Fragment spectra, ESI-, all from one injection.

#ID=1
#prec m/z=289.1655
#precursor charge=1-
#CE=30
59.0138=100 = C2H3O2-; 228.9742=10; 129.0566=8 = C6H9O3- (C8H16O3 lost); 211.0995=8; 147.0813=7 = C10H11O- (C4H14O5 lost); 202.8333=7;
90.9591=7; 145.0506=6 = C6H9O4- (C8H16O2 lost); 70.0924=6
$$$$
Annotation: C14H25O6-; most likely C14H26O6 as [M-H]-. No structure assigned. Elutes at 433 s.

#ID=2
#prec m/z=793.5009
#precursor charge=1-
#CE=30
303.2325=100 = C20H31O2-; 279.2339=57; 793.5015=37 = C44H74O10P- (precursor); 152.9963=17 = C3H6O5P-; 653.4651=13; 455.4193=13
$$$$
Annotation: PG 18:2_20:4, C44H75O10P, [M-H]-; phosphatidylglycerol (or its isomer BMP) by its class-specific fragments. Elutes at 437 s.

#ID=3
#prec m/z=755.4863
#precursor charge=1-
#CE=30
277.2168=100 = C18H29O2-; 267.2339=40; 755.4876=35 = C41H72O10P- (precursor); 303.2319=11 = C20H31O2-; 152.9968=11 = C3H6O5P-; 295.2311=10;
278.2231=7; 281.2491=7 = C18H33O2-; 269.2494=6 = C17H33O2-; 207.9813=6; 117.1400=6
$$$$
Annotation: [M-H]- of PG 17:1_18:3, C41H73O10P (rule-based lipid annotation). Elutes at 464 s.

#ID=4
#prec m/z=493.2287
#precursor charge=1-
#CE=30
59.0139=100 = C2H3O2-; 73.0004=49; 61.9883=47; 123.0612=45; 97.0663=44 = C6H9O-
$$$$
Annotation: The ion is C22H37O12-. This ion alone may not settle the call. Elutes at 431 s.

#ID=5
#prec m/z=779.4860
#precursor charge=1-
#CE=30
301.2170=100 = C20H29O2-; 267.2333=64 = C17H31O2-; 779.4863=45 = C43H72O10P- (precursor); 257.2272=21 = C19H29-; 152.9954=17 = C3H6O5P-; 495.2766=8;
302.2212=7; 171.0069=6 = C3H8O6P-; 477.2621=4 = C23H42O8P-; 269.2504=3
$$$$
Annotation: [M-H]- of PG 17:1_20:5, C43H73O10P (rule-based lipid annotation). Elutes at 439 s.

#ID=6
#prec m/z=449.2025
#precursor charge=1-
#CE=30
59.0138=100 = C2H3O2-; 61.9882=80; 87.0086=68 = C3H3O3-; 407.8569=63
$$$$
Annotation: The ion is C20H33O11-. This ion alone may not settle the call. Elutes at 465 s.

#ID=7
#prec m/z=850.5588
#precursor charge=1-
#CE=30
303.2331=100 = C20H31O2-; 265.2170=69 = C17H29O2-; 279.2334=32 = C18H31O2-; 776.5273=26; 289.2188=26; 277.2155=11;
280.2345=10; 291.2310=9; 309.9915=7; 434.3933=7; 561.7382=6; 121.0798=6
$$$$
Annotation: Fragments are those of a phosphatidylcholine. Mass fits PC 37:6, C45H78NO8P, as [M+CH3COO]-. Sum composition; the individual chains are not resolved. Elutes at 475 s.

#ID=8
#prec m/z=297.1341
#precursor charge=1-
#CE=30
87.0087=100 = C3H3O3-; 297.1343=91 = C15H21O6- (precursor); 87.1195=86; 129.0710=71 = C10H9- (C5H12O6 lost)
$$$$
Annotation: The ion is C15H21O6-. This ion alone may not settle the call. Elutes at 486 s.

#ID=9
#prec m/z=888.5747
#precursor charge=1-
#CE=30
303.2328=100 = C20H31O2-; 814.5380=11 = C47H77NO8P- (C3H6O2 lost); 304.2355=7; 528.3122=3; 168.0434=3; 815.5425=3;
224.0707=2
$$$$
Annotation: Fragments are those of a phosphatidylcholine. Mass fits PC 20:4_20:4, C48H80NO8P, as [M+CH3COO]-. Elutes at 481 s.

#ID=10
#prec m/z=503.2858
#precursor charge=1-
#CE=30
59.0139=100 = C2H3O2-; 275.2073=37; 130.1721=36; 503.2790=34
$$$$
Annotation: The ion is C25H43O10-. This ion alone may not settle the call. Elutes at 482 s.

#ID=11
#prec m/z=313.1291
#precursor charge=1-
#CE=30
59.0136=100 = C2H3O2-; 91.0222=26; 143.0712=24 = C7H11O3- (C8H10O4 lost); 138.1225=18; 188.9065=18; 76.0769=16
$$$$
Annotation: The ion is C15H21O7-. This ion alone may not settle the call. Elutes at 427 s.

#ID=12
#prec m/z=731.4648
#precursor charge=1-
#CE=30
279.2330=100 = C18H31O2-; 301.2178=91 = C20H29O2-; 257.2272=17 = C19H29-; 302.2212=11; 447.2498=11; 284.1051=10;
548.9345=9; 412.4974=9; 226.8550=8
$$$$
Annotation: C42H68O8P-; most likely C42H69O8P as [M-H]-. No structure assigned. Elutes at 432 s.
Possible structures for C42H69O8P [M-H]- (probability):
- 46% CCC=CCC=CCC=CCC=CCC=CCCCC(=O)OC(COC(=O)CCCCCCCC=CCC=CCCCCC)COP(=O)(O)OC
- 6% CCC=CCC=CCC=CCC=CCC=CCCCC(=O)OCC(COP(=O)(O)OC)OC(=O)CCCCCCCC=CCC=CCCCCC (in silico)
- 48% something else

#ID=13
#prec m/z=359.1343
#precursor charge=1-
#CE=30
59.0138=100 = C2H3O2-; 87.0088=22 = C3H3O3-; 183.9728=12; 210.1112=10
$$$$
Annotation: The ion is C16H23O9-. Elutes at 448 s.

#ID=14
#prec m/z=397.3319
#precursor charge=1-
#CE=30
83.0502=100 = C5H7O-; 397.3334=60 = C24H45O4- (precursor); 59.0138=40 = C2H3O2-; 139.9093=24; 256.8558=21
$$$$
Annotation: The ion is C24H45O4-. Elutes at 436 s.

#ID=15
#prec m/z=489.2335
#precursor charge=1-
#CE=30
59.0139=100 = C2H3O2-; 87.0092=52 = C3H3O3-; 113.0606=51 = C6H9O2-; 99.0454=51 = C5H7O2-; 97.0661=50 = C6H9O-
$$$$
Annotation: The ion is C23H37O11-. Elutes at 485 s.

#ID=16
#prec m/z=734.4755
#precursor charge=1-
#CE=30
301.2173=100 = C20H29O2-; 253.2175=70 = C16H29O2-; 257.2272=37 = C19H29-; 450.2623=14 = C21H41NO7P-; 734.4792=13 = C41H69NO8P- (precursor)
$$$$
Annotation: C41H69NO8P-; most likely C41H70NO8P as [M-H]-. No structure assigned. Elutes at 490 s.

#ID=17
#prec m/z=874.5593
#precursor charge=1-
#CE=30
291.2325=100 = C19H31O2-; 301.2169=47 = C20H29O2-; 800.5358=34; 303.2337=32 = C20H31O2-; 289.2175=26 = C19H29O2-; 305.2497=17;
96.9606=13; 292.2355=10; 168.0441=9; 257.2276=9 = C19H29-
$$$$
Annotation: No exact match. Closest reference: PC 38:7 ([M+CH3COO]- 862.5604), shifted by +12.0000 (+C). (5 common, 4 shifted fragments) Likely C47H78NO8P, observed as [M+CH3COO]-. The formula is firmer than the structure. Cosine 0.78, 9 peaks. Elutes at 455 s.

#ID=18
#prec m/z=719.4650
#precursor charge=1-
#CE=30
301.2173=100 = C20H29O2-; 267.2334=80 = C17H31O2-; 257.2277=14 = C19H29-; 293.2983=11
$$$$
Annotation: C41H68O8P-; most likely C41H69O8P as [M-H]-. No structure assigned. Elutes at 475 s.
Possible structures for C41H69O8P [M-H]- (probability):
- 49% CCC=CCC=CCC=CCC=CCC=CCCCC(=O)OC(COC(=O)CCCCCCCC=CCCCCCCC)COP(=O)(O)OC
- 3% CCC=CCC=CCC=CCC=CCCCCC(=O)OC(COC(=O)CCCCCCCC=CCC=CCCCCCC)COP(=O)(O)OC
- 3% CCC=CCC=CCC=CCC=CCC=CCCCC(=O)OCC(COP(=O)(O)OC)OC(=O)CCCCCCCC=CCCCCCCC (in silico)
- 45% something else

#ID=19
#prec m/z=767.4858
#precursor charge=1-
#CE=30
301.2170=100 = C20H29O2-; 255.2330=60 = C16H31O2-; 767.4915=31 = C42H72O10P- (precursor); 257.2293=22; 152.9959=12 = C3H6O5P-; 483.2764=9;
302.2226=8; 544.6493=7
$$$$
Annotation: Level 3: PG 16:0_20:5 | C42H73O10P | [M-H]-. Chain lengths come from the fragments; sn-positions and double-bond positions are open. Elutes at 466 s.

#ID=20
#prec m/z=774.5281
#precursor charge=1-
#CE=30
293.2128=100 = C18H29O3-; 283.2642=52 = C18H35O2-; 251.2028=32; 241.2176=16 = C15H29O2-; 279.2322=15 = C18H31O2-; 196.0364=12;
480.3102=12 = C23H47NO7P-; 284.2693=11; 294.2151=9
$$$$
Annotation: The ion is C41H77NO10P-. Elutes at 464 s.

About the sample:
Organism or sample type: Caenorhabditis elegans
MS platform: Thermo Orbitrap ID-X Tribrid
Medium: NGM plates with OP50, 51 mM NaCl
Material: whole worms (day 1 adults)
Genotype: osm-8(dr170) mutant
Method: negative mode lipidomics, C18
Time: day 1 adult
Run details: sample source: C.Elegans tissue
Dataset: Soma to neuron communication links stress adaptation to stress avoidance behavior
